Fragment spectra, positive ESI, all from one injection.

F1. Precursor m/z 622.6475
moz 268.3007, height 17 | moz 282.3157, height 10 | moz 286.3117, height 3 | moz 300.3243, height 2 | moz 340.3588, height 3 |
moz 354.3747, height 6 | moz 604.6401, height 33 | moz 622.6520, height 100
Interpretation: Likely formula C41H83NO2 ([M+H]+, ion C41H84NO2+). Confidence 0.98. Retention 8.9 min.
Annotated peaks: 622.6520: C41H84NO2+ (precursor); 604.6401: C41H82NO+ (loss of H2O); 354.3747: C23H48NO+; 340.3588: C22H46NO+; 300.3243: C19H42NO+; 286.3117: C18H40NO+; 282.3157: C19H40N+; 268.3007: C18H38N+
Ranked candidates for C41H83NO2 [M+H]+: CCCCCCCCCCCCCCCCCCCCCCC(=O)NC(C)C(O)CCCCCCCCCCCCCCC (in silico) (0.11); none of these (0.89)

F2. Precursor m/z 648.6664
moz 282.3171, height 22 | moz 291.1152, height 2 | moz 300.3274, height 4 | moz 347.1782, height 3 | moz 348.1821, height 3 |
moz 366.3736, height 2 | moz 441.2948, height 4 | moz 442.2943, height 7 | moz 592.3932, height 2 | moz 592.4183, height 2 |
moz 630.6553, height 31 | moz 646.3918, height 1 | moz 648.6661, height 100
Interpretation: Composition C43H86NO2+; not identified further. Confidence 1.00. Retention 8.9 min.
Annotated peaks: 648.6661: C43H86NO2+ (precursor); 630.6553: C43H84NO+ (loss of H2O); 366.3736: C24H48NO+; 300.3274: C19H42NO+; 282.3171: C19H40N+

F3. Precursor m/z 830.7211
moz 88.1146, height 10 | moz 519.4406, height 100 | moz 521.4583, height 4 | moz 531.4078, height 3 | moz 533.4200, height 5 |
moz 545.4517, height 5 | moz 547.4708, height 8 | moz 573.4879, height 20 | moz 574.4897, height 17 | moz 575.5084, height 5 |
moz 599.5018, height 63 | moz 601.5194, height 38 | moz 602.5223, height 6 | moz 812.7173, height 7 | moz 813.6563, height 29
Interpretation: Level 3: TG 49:4 | C52H92O6 | [M+NH4]+. Only the total of carbons and double bonds is known. Retention 8.9 min.
Annotated peaks: 812.7173: C52H94NO5+ (loss of H2O); 601.5194: C39H69O4+; 599.5018: C39H67O4+; 575.5084: C37H67O4+; 573.4879: C37H65O4+; 547.4708: C35H63O4+; 533.4200: C33H57O5+; 521.4583: C33H61O4+; 519.4406: C33H59O4+

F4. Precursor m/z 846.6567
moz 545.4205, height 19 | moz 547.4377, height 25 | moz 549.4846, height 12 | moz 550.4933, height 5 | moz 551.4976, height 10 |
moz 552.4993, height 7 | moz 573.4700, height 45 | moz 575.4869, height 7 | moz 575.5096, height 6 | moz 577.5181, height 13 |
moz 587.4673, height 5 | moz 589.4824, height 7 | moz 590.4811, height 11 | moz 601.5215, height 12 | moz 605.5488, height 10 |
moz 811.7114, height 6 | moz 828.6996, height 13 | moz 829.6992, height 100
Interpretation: No confident match or formula. Retention 9.0 min.

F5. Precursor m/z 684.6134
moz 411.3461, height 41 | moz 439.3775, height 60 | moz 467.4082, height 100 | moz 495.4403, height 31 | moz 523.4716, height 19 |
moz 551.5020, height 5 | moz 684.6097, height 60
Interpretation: Level 3: TG 38:0 | C41H78O6 | [M+NH4]+. Retention 9.0 min.
Annotated peaks: 684.6097: C41H82NO6+ (precursor); 551.5020: C35H67O4+; 523.4716: C33H63O4+; 495.4403: C31H59O4+; 467.4082: C29H55O4+; 439.3775: C27H51O4+; 411.3461: C25H47O4+

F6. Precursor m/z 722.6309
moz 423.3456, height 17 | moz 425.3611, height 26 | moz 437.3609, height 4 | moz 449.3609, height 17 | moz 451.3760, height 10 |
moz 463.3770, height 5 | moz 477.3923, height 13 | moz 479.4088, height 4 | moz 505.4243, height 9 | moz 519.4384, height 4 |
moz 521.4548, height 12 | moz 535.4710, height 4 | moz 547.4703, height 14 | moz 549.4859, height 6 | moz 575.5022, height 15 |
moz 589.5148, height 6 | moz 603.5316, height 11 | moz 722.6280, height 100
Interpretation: [M+NH4]+ of TG 41:2, C44H80O6 (rule-based lipid annotation). Retention 9.0 min.
Annotated peaks: 722.6280: C44H84NO6+ (precursor); 603.5316: C39H71O4+; 575.5022: C37H67O4+; 549.4859: C35H65O4+; 547.4703: C35H63O4+; 535.4710: C34H63O4+; 521.4548: C33H61O4+; 519.4384: C33H59O4+; 505.4243: C32H57O4+; 479.4088: C30H55O4+; 477.3923: C30H53O4+; 463.3770: C29H51O4+; 451.3760: C28H51O4+; 449.3609: C28H49O4+; 437.3609: C27H49O4+; 425.3611: C26H49O4+; 423.3456: C26H47O4+

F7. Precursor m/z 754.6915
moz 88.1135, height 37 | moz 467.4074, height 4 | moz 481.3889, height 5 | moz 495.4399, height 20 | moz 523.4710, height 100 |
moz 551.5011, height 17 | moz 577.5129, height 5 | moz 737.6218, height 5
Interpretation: Composition C46H92NO6+; not identified further. Class: Glycerolipids. Confidence 0.98. Retention 9.0 min.
Annotated peaks: 551.5011: C35H67O4+; 523.4710: C33H63O4+; 495.4399: C31H59O4+; 467.4074: C29H55O4+

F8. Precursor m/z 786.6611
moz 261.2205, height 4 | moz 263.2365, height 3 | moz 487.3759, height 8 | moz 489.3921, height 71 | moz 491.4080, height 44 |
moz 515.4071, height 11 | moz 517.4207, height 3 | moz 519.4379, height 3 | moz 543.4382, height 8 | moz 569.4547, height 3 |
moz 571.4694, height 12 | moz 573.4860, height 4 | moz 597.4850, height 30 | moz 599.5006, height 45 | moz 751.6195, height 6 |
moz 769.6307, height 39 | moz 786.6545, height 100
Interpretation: [M+NH4]+ of TG 46:5, C49H84O6 (rule-based lipid annotation). Retention 9.0 min.
Annotated peaks: 786.6545: C49H88NO6+ (precursor); 769.6307: C49H85O6+ (loss of NH3); 751.6195: C49H83O5+ (loss of H2O + NH3); 599.5006: C39H67O4+; 597.4850: C39H65O4+; 573.4860: C37H65O4+; 571.4694: C37H63O4+; 569.4547: C37H61O4+; 543.4382: C35H59O4+; 515.4071: C33H55O4+; 491.4080: C31H55O4+; 489.3921: C31H53O4+; 487.3759: C31H51O4+; 263.2365: C18H31O+; 261.2205: C18H29O+

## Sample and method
Organism: Homo sapiens
Dose: 1 uM
Method: positive ion mode
Material: white adipose tissue
Time: 7 days
Data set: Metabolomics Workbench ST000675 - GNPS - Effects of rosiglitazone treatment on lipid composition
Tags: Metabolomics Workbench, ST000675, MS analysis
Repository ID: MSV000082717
